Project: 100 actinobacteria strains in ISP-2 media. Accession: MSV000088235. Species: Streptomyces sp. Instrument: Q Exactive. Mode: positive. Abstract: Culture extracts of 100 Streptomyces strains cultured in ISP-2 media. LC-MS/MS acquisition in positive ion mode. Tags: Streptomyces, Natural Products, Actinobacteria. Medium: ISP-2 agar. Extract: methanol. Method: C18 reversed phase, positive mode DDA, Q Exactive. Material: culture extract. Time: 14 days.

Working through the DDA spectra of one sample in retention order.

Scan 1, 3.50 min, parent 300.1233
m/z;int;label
300.1231;1;C17H18NO4+ (precursor)
255.1233;1;
254.1179;18;C16H16NO2+ (loss of CH2O2)
183.0849;3;
182.0814;67;C9H12NO3+
166.0583;1;
165.0549;41;C9H9O3+
147.0442;2;
137.0792;4;
136.0759;100;C8H10NO+
123.0441;2;
119.0493;3;
What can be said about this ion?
C17H18NO4+; most likely C17H17NO4 as [M+H]+. No structure assigned. Class: Carboxylic acids and derivatives. Estimated probability 0.99.
Ranked candidates for C17H17NO4 [M+H]+: 3-(4-hydroxyphenyl)-2-[(2-phenylacetyl)amino]propanoic acid, O=C(Cc1ccccc1)NC(Cc1ccc(O)cc1)C(=O)O 0.30 | none of these 0.70

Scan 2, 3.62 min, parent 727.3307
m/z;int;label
449.1671;60;C20H25N4O8+
431.1565;27;
421.1721;42;
415.1825;34;C17H27N4O8+
403.1615;28;
320.1244;80;C15H18N3O5+
302.0985;85;C11H16N3O7+
300.1556;52;C13H22N3O5+
279.1705;37;C15H23N2O3+
263.1029;80;
243.1341;35;
235.1079;30;C12H15N2O3+
187.0715;66;C7H11N2O4+
120.0809;100;
Identity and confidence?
C35H47N6O11+; most likely C35H46N6O11 as [M+H]+. No structure assigned. Estimated probability 1.00.

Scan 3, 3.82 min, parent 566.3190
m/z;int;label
374.2080;17;C20H28N3O4+
355.1656;15;
307.1292;36;C15H19N2O5+
299.1393;16;C17H19N2O3+
289.1396;13;C12H21N2O6+
289.1187;23;C15H17N2O4+
279.1342;27;C14H19N2O4+
271.1441;53;C16H19N2O2+
261.1600;44;C15H21N2O2+
243.1706;33;C12H23N2O3+
243.1131;23;C14H15N2O2+
242.0813;14;C14H12NO3+
233.1651;100;C14H21N2O+
120.0809;32;
Identity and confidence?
C27H44N5O8+; most likely C27H40N4O8 as [M+NH4]+. No structure assigned. Estimated probability 0.99.

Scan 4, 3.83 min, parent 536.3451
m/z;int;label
519.3174;9;C27H43N4O6+ (loss of NH3)
502.3111;6;
501.3076;28;C27H41N4O5+ (loss of H2O + NH3)
391.2425;7;
390.2391;52;C21H32N3O4+
278.1583;5;
277.1550;53;C15H21N2O3+
273.1236;6;C15H17N2O3+
259.1443;5;C15H19N2O2+
243.1706;39;C12H23N2O3+
234.1685;5;
233.1651;14;C14H21N2O+
121.0842;5;
120.0809;100;
What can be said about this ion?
C27H46N5O6+; most likely C27H42N4O6 as [M+NH4]+. No structure assigned. Estimated probability 0.99.

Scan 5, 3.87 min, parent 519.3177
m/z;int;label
501.3077;16;C27H41N4O5+ (loss of H2O)
485.2766;8;C26H37N4O5+ (loss of CH6O)
445.2448;3;
400.2233;5;C22H30N3O4+
391.2422;5;
390.2392;33;C21H32N3O4+
344.2333;5;C20H30N3O2+
277.1550;41;C15H21N2O3+
259.1442;6;C15H19N2O2+
243.1706;25;C12H23N2O3+
233.1651;5;C14H21N2O+
231.1495;6;C14H19N2O+
121.0842;4;
120.0809;100;
Which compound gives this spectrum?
C27H43N4O6+; most likely C27H42N4O6 as [M+H]+. No structure assigned. Class: Carboxylic acids and derivatives. Estimated probability 0.99.

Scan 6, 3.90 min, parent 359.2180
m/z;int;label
323.1969;59;C17H27N2O4+ (loss of 2 H2O)
305.1862;7;C17H25N2O3+ (loss of 3 H2O)
296.1859;13;C16H26NO4+ (loss of CH5NO2)
295.2020;63;C16H27N2O3+ (loss of CH2O2 + H2O)
230.1753;18;C12H24NO3+
212.1647;100;C12H22NO2+
185.1538;19;C11H21O2+
184.1698;28;C11H22NO+
167.1432;32;C11H19O+
149.1327;24;C11H17+
147.0765;45;C5H11N2O3+
130.0500;45;C5H8NO3+
129.0660;88;C5H9N2O2+
101.0711;9;C4H9N2O+
Identity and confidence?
C17H31N2O6+; most likely C17H30N2O6 as [M+H]+. No structure assigned. Class: Carboxylic acids and derivatives. Estimated probability 0.99.

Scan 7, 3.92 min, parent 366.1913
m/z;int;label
321.1894;3;
320.1860;28;C18H26NO4+ (loss of CH2O2)
303.1787;11;
302.1754;100;C18H24NO3+ (loss of CH2O2 + H2O)
275.1837;3;
274.1804;31;C17H24NO2+ (loss of C2H4O4)
182.0814;17;C9H12NO3+
165.0548;8;C9H9O3+
157.1225;4;C9H17O2+
139.1118;9;C9H15O+
137.0791;4;
136.0758;92;C8H10NO+
121.1013;2;
119.0493;2;
What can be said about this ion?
C19H28NO6+; most likely C19H27NO6 as [M+H]+. No structure assigned. Class: Carboxylic acids and derivatives. Estimated probability 1.00.

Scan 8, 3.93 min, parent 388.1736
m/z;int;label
388.1737;100;C19H27NNaO6+ (precursor)
353.2077;2;
309.2177;1;
226.1134;1;
225.1101;11;C10H18NaO4+
212.1647;3;C12H22NO2+
207.1001;1;C10H16NaO3+
206.1154;1;C10H17NNaO2+
204.0634;8;C9H11NNaO3+
159.0764;1;
158.0579;1;C8H9NNaO+
120.0809;1;
114.0550;1;C5H8NO2+
113.0711;1;
Identity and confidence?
C19H27NNaO6+; most likely C19H27NO6 as [M+Na]+. No structure assigned. Class: Carboxylic acids and derivatives. Estimated probability 0.97.
Ranked candidates for C19H27NO6 [M+Na]+: O=C(O)CCCCCCCCC(=O)NC(Cc1ccc(O)cc1)C(=O)O (in silico) 0.10 | none of these 0.90

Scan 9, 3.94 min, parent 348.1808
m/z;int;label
320.1860;5;C18H26NO4+ (loss of CO)
303.1789;6;
302.1754;58;C18H24NO3+ (loss of CH2O2)
284.1652;1;
275.1838;3;
274.1805;32;C17H24NO2+ (loss of C2H2O3)
169.0861;2;
157.1226;1;
146.0602;2;
139.1119;3;
137.0792;4;
136.0759;100;C8H10NO+
119.0494;3;
113.0598;2;
Best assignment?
C19H26NO5+; most likely C19H25NO5 as [M+H]+. No structure assigned. Class: Carboxylic acids and derivatives. Estimated probability 0.87.
Ranked candidates for C19H25NO5 [M+H]+: O=C(O)CCCCCCCCC1=NC(Cc2ccc(O)cc2)C(=O)O1 (in silico) 0.20 | none of these 0.80

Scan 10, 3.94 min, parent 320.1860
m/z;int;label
302.1755;42;C18H24NO3+ (loss of H2O)
279.1219;3;
275.1840;4;
274.1805;43;C17H24NO2+ (loss of CH2O2)
166.0866;4;C9H12NO2+
156.0771;5;
139.1120;6;C9H15O+
137.0791;3;
136.0759;100;C8H10NO+
128.1072;5;C7H14NO+
123.0806;4;
120.0810;10;
119.0494;3;
113.0600;3;
What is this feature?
The ion is C18H26NO4+. Estimated probability 0.97. Possibly an in-source product of 7.

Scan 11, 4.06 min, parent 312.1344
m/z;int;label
312.1347;100;C17H18N3O3+ (precursor)
296.1120;3;
295.1081;57;C17H15N2O3+ (loss of NH3)
269.1288;4;C16H17N2O2+ (loss of HNCO)
267.1133;2;
266.1285;3;C16H16N3O+ (loss of CH2O2)
239.1180;1;
215.0816;2;
188.0709;10;C11H10NO2+
181.0837;2;
157.0612;2;
156.0810;10;C11H10N+
136.1123;2;
123.0418;4;
Best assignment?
C17H18N3O3+; most likely C17H17N3O3 as [M+H]+. No structure assigned. Estimated probability 0.81.

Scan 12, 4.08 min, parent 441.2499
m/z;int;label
441.2498;6;C24H33N4O4+ (precursor)
413.2552;29;C23H33N4O3+ (loss of CO)
385.2600;6;C22H33N4O2+ (loss of C2O2)
356.1974;43;C20H26N3O3+ (loss of C4H7NO)
342.1818;22;C19H24N3O3+ (loss of C5H9NO)
329.2059;8;
328.2024;61;C19H26N3O2+
315.1902;11;
314.1867;100;C18H24N3O2+
297.1601;15;C18H21N2O2+
286.1917;16;C17H24N3O+
243.1132;9;C14H15N2O2+
215.1182;15;C13H15N2O+
198.0915;7;C13H12NO+
Annotation?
C24H33N4O4+; most likely C24H32N4O4 as [M+H]+. No structure assigned. Class: Carboxylic acids and derivatives. Estimated probability 0.99.

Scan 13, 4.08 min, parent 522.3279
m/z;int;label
390.2389;27;C21H32N3O4+
277.1550;25;C15H21N2O3+
263.1394;100;C14H19N2O3+
261.1601;45;C15H21N2O2+
259.1446;28;C15H19N2O2+
247.1445;22;C14H19N2O2+
245.1287;45;C14H17N2O2+
243.1707;54;C12H23N2O3+
235.1444;36;C13H19N2O2+
233.1651;67;C14H21N2O+
219.1495;23;C13H19N2O+
217.1339;29;C13H17N2O+
205.0973;28;C11H13N2O2+
120.0808;32;
Annotation?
C26H44N5O6+; most likely C26H40N4O6 as [M+NH4]+. No structure assigned. Class: Carboxylic acids and derivatives. Estimated probability 0.99.

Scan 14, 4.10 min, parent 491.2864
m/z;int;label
491.2870;7;C25H39N4O6+ (precursor)
473.2767;6;C25H37N4O5+ (loss of H2O)
378.2029;15;C19H28N3O5+
362.2081;5;C19H28N3O4+
344.2182;4;C16H30N3O5+
326.2086;7;C16H28N3O4+
277.1548;5;C15H21N2O3+
261.1602;32;C15H21N2O2+
234.1690;7;
233.1652;100;C14H21N2O+
231.1343;48;C10H19N2O4+
215.1395;11;C10H19N2O3+
213.1236;12;C10H17N2O3+
120.0809;48;
Best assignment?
C25H39N4O6+; most likely C25H38N4O6 as [M+H]+. No structure assigned. Estimated probability 0.98.

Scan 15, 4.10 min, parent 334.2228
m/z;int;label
188.0708;32;
169.0864;29;C9H13O3+
144.0446;35;
139.0755;15;C8H11O2+
137.0961;14;C9H13O+
131.0706;15;
130.0652;39;
123.0806;31;C8H11O+
120.0808;13;
115.0755;40;C6H11O2+
113.0599;100;C6H9O2+
111.0807;30;C7H11O+
109.0650;24;C7H9O+
101.0599;30;C5H9O2+
Annotation?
The ion is C16H32NO6+. Estimated probability 0.93.

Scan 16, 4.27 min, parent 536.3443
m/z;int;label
501.3073;15;C27H41N4O5+ (loss of H2O + NH3)
390.2392;13;C21H32N3O4+
372.2297;6;
344.2336;7;C20H30N3O2+
277.1550;13;C15H21N2O3+
261.1601;50;C15H21N2O2+
259.1655;19;C12H23N2O4+
243.1707;13;C12H23N2O3+
241.1550;28;C12H21N2O3+
234.1687;9;
233.1652;100;C14H21N2O+
224.1284;19;C12H18NO3+
185.0923;18;C8H13N2O3+
120.0809;26;
Identity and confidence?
C27H46N5O6+; most likely C27H42N4O6 as [M+NH4]+. No structure assigned. Estimated probability 0.99.

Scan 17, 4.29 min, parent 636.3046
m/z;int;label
386.2082;20;
376.1538;12;C15H26N3O6S+
368.1973;14;
318.1819;36;C17H24N3O3+
316.1661;32;
284.1971;11;C14H26N3O3+
273.1236;29;
263.0699;20;
261.1601;100;C15H21N2O2+
245.1289;13;C14H17N2O2+
233.1651;89;C14H21N2O+
227.1757;16;C12H23N2O2+
199.1807;26;C11H23N2O+
120.0809;48;
What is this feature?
C30H46N5O8S+; most likely C30H45N5O8S as [M+H]+. No structure assigned. Class: Carboxylic acids and derivatives. Estimated probability 0.96.

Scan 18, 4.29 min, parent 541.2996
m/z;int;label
541.2998;100;C27H42N4NaO6+ (precursor)
524.2563;1;
523.2897;2;C27H40N4NaO5+ (loss of H2O)
523.2523;3;
514.2853;1;
513.2791;4;C26H40N3NaO6+•
481.2421;1;C24H34N4NaO5+ (loss of C3H8O)
469.2798;1;
439.2307;2;C22H32N4NaO4+
394.2092;3;C21H29N3NaO3+
377.1824;1;
358.2135;3;
156.0770;2;C6H10N3O2+
120.0809;2;
Identity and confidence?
C27H42N4NaO6+; most likely C27H42N4O6 as [M+Na]+. No structure assigned. Another ion of the same compound would help confirm this. Estimated probability 0.91.

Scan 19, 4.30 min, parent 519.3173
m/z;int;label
501.3075;7;C27H41N4O5+ (loss of H2O)
390.2392;5;C21H32N3O4+
344.2336;8;C20H30N3O2+
277.1549;12;C15H21N2O3+
261.1600;33;C15H21N2O2+
259.1655;13;C12H23N2O4+
249.1235;8;C13H17N2O3+
243.1706;12;C12H23N2O3+
241.1549;20;C12H21N2O3+
234.1686;7;
233.1651;100;C14H21N2O+
224.1284;23;C12H18NO3+
185.0922;21;C8H13N2O3+
120.0809;35;
Annotation?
C27H43N4O6+; most likely C27H42N4O6 as [M+H]+. No structure assigned. Estimated probability 0.98.

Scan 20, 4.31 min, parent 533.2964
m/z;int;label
372.1922;18;C20H26N3O4+
291.1342;37;C15H19N2O4+
273.1447;26;C12H21N2O5+
273.1236;79;C15H17N2O3+
271.1443;51;C16H19N2O2+
263.1393;49;C14H19N2O3+
261.1600;18;C15H21N2O2+
255.1131;28;C15H15N2O2+
246.1323;18;
245.1287;100;C14H17N2O2+
243.1706;28;C12H23N2O3+
233.1651;45;C14H21N2O+
227.1181;49;C14H15N2O+
120.0809;31;
What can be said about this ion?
C27H41N4O7+; most likely C27H40N4O7 as [M+H]+. No structure assigned. Class: Carboxylic acids and derivatives. Estimated probability 0.99.

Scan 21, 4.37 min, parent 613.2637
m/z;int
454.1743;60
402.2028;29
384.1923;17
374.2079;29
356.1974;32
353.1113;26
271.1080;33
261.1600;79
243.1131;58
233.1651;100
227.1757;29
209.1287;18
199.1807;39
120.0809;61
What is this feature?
No confident match or formula.

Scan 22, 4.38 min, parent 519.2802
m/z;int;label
388.1872;13;C20H26N3O5+
360.1922;12;C19H26N3O4+
344.1974;25;C19H26N3O3+
341.1501;15;C19H21N2O4+
307.1291;19;C15H19N2O5+
289.1185;30;C15H17N2O4+
279.1342;12;C14H19N2O4+
261.1601;14;C15H21N2O2+
247.1444;53;C14H19N2O2+
243.1131;26;C14H15N2O2+
233.1652;42;C14H21N2O+
219.1495;100;C13H19N2O+
185.1651;33;C10H21N2O+
120.0809;63;
What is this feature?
C26H39N4O7+; most likely C26H38N4O7 as [M+H]+. No structure assigned. Estimated probability 0.96.

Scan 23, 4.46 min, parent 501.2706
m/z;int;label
374.2076;12;C20H28N3O4+
342.1813;15;C19H24N3O3+
330.1816;23;C18H24N3O3+
325.1546;20;C19H21N2O3+
289.1186;59;C15H17N2O4+
271.1076;16;C15H15N2O3+
261.1598;12;C15H21N2O2+
261.1237;17;C14H17N2O3+
259.1445;12;C15H19N2O2+
243.1132;91;C14H15N2O2+
233.1651;21;C14H21N2O+
213.1600;26;C11H21N2O2+
185.1651;100;C10H21N2O+
120.0809;18;
Which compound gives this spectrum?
The ion is C26H37N4O6+. Another ion of the same compound would help confirm this. Estimated probability 0.93.

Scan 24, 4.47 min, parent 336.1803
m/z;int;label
318.1705;2;
291.1786;2;
290.1754;17;C17H24NO3+ (loss of CH2O2)
273.1683;6;
272.1648;76;C17H22NO2+ (loss of CH2O2 + H2O)
254.1539;2;
189.1123;5;C9H17O4+
166.0865;35;C9H12NO2+
125.0962;5;C8H13O+
123.0805;3;
121.0842;4;
120.0809;100;
115.0755;2;
101.0599;2;
What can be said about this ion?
C18H26NO5+; most likely C18H25NO5 as [M+H]+. No structure assigned. Class: Carboxylic acids and derivatives. Estimated probability 0.97.
Ranked candidates for C18H25NO5 [M+H]+: 9-[[(1S)-1-carboxy-2-phenylethyl]amino]-9-oxononanoic acid, O=C(O)CCCCCCCC(=O)NC(Cc1ccccc1)C(=O)O (in silico) 0.21 | none of these 0.79

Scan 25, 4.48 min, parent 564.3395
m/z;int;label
501.2713;16;C26H37N4O6+ (loss of C2H9NO)
402.2027;22;C21H28N3O5+
388.1872;34;C20H26N3O5+
355.1656;20;
330.1815;19;C18H24N3O3+
307.1292;17;C15H19N2O5+
289.1186;34;C15H17N2O4+
277.1550;19;C15H21N2O3+
261.1600;86;C15H21N2O2+
243.1131;18;C14H15N2O2+
233.1651;100;C14H21N2O+
213.1600;18;C11H21N2O2+
185.1650;22;C10H21N2O+
120.0809;26;
What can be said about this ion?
The ion is C28H46N5O7+. Estimated probability 0.96.

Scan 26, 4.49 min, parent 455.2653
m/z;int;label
427.2708;42;C24H35N4O3+ (loss of CO)
370.2129;56;C21H28N3O3+ (loss of C4H7NO)
356.1972;22;C20H26N3O3+ (loss of C5H9NO)
343.2212;12;
342.2179;100;C20H28N3O2+
342.1822;10;C19H24N3O3+
329.2056;9;
328.2022;80;C19H26N3O2+
314.1865;60;C18H24N3O2+
297.1600;21;C18H21N2O2+
286.1916;29;C17H24N3O+
243.1131;16;C14H15N2O2+
215.1181;21;C13H15N2O+
198.0915;11;C13H12NO+
Identity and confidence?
C25H35N4O4+; most likely C25H34N4O4 as [M+H]+. No structure assigned. Class: Carboxylic acids and derivatives. Estimated probability 0.99.

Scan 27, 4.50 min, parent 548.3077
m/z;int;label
418.1975;16;C21H28N3O6+
384.2113;25;C18H30N3O6+
372.1921;30;C20H26N3O4+
356.1978;25;C20H26N3O3+
329.2056;11;
328.2022;100;C19H26N3O2+
289.1185;18;C15H17N2O4+
261.1599;11;C15H21N2O2+
261.1236;22;C14H17N2O3+
233.1650;16;C14H21N2O+
227.1756;19;C12H23N2O2+
215.1181;11;C13H15N2O+
199.1806;22;C11H23N2O+
120.0808;16;
What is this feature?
C27H42N5O7+; most likely C27H38N4O7 as [M+NH4]+. No structure assigned. Estimated probability 0.95.

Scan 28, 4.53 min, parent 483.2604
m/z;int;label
455.2662;2;
367.1654;2;
356.1972;5;C20H26N3O3+
340.1740;13;
339.1707;100;C20H23N2O3+
328.2021;3;
325.1549;3;
311.1756;3;
297.1600;3;
271.1079;11;C15H15N2O3+
254.0813;8;C15H12NO3+
243.1130;7;C14H15N2O2+
227.0898;2;
226.0865;29;C14H12NO2+
Annotation?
C26H35N4O5+; most likely C26H34N4O5 as [M+H]+. No structure assigned. Class: Carboxylic acids and derivatives. Estimated probability 0.91.

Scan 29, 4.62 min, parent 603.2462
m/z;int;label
603.2465;10;C27H40N4NaO8S+ (precursor)
539.2849;30;C27H40N4NaO6+ (loss of O2S)
522.2771;18;
521.2740;100;C27H38N4NaO5+ (loss of H2O3S)
494.2829;13;
493.2793;80;C26H38N4NaO4+
475.2683;9;
456.1783;10;
451.2686;25;
451.2322;17;
423.2373;56;
413.2530;60;
396.2264;52;
368.2315;56;
Best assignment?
C27H40N4NaO8S+; most likely C27H40N4O8S as [M+Na]+. No structure assigned. Class: Carboxylic acids and derivatives. Estimated probability 0.96.
Ranked candidates for C27H40N4O8S [M+Na]+: CCC(C)C1N=C(O)C(Cc2ccccc2)N=C(O)C(C(CS(=O)(=O)O)C(C)=O)N=C(O)C(C(C)CC)N=C1O 0.11 | none of these 0.89

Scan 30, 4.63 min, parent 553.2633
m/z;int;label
553.2640;100;C27H38N4NaO7+ (precursor)
536.2565;10;
535.2534;52;C27H36N4NaO6+ (loss of H2O)
508.2621;4;
507.2585;22;C26H36N4NaO5+ (loss of CH2O2)
492.2669;3;
491.2635;19;C26H36N4NaO4+ (loss of CH2O3)
463.2682;6;
404.2090;3;
396.2262;6;
368.2315;10;
261.1602;4;
233.1652;5;C14H21N2O+
120.0809;3;
Best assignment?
C27H38N4NaO7+; most likely C27H38N4O7 as [M+Na]+. No structure assigned. Estimated probability 0.93.

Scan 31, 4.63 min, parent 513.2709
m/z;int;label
400.1870;2;
373.1955;12;
372.1923;100;C20H26N3O4+
355.1657;3;
354.1815;2;
304.1296;2;
287.1029;10;C15H15N2O4+
260.1116;3;
259.1080;36;C14H15N2O3+
244.1530;2;
243.1495;27;C15H19N2O+
199.1807;6;C11H23N2O+
175.0869;2;
130.0652;9;C9H8N+
Annotation?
C27H37N4O6+; most likely C27H36N4O6 as [M+H]+. No structure assigned. Estimated probability 0.98.

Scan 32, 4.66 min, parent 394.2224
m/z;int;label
376.2122;2;
349.2206;5;
348.2173;38;C20H30NO4+ (loss of CH2O2)
331.2100;7;
330.2067;57;C20H28NO3+ (loss of CH2O2 + H2O)
302.2117;15;C19H28NO2+ (loss of C2H4O4)
185.1538;19;C11H21O2+
182.0813;35;C9H12NO3+
167.1432;30;C11H19O+
165.0548;14;C9H9O3+
149.1327;20;C11H17+
137.0791;4;
136.0758;100;C8H10NO+
119.0492;3;
What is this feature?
C21H32NO6+; most likely C21H31NO6 as [M+H]+. No structure assigned. Class: Carboxylic acids and derivatives. Estimated probability 0.97.
Ranked candidates for C21H31NO6 [M+H]+: O=C(O)CCCCCCCCCCC(=O)NC(Cc1ccc(O)cc1)C(=O)O (in silico) 0.19 | none of these 0.81

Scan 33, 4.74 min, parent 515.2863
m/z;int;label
356.1976;39;C20H26N3O3+
289.1187;82;C15H17N2O4+
273.1237;86;C15H17N2O3+
271.1081;64;C15H15N2O3+
261.1238;44;C14H17N2O3+
255.1343;35;C12H19N2O4+
255.1130;28;C15H15N2O2+
245.1288;100;C14H17N2O2+
243.1132;54;C14H15N2O2+
237.1237;25;C12H17N2O3+
233.1652;61;C14H21N2O+
227.1183;28;C14H15N2O+
183.0766;31;C8H11N2O3+
120.0809;41;
Identity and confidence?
C27H39N4O6+; most likely C27H38N4O6 as [M+H]+. No structure assigned. Class: Carboxylic acids and derivatives. Estimated probability 0.95.
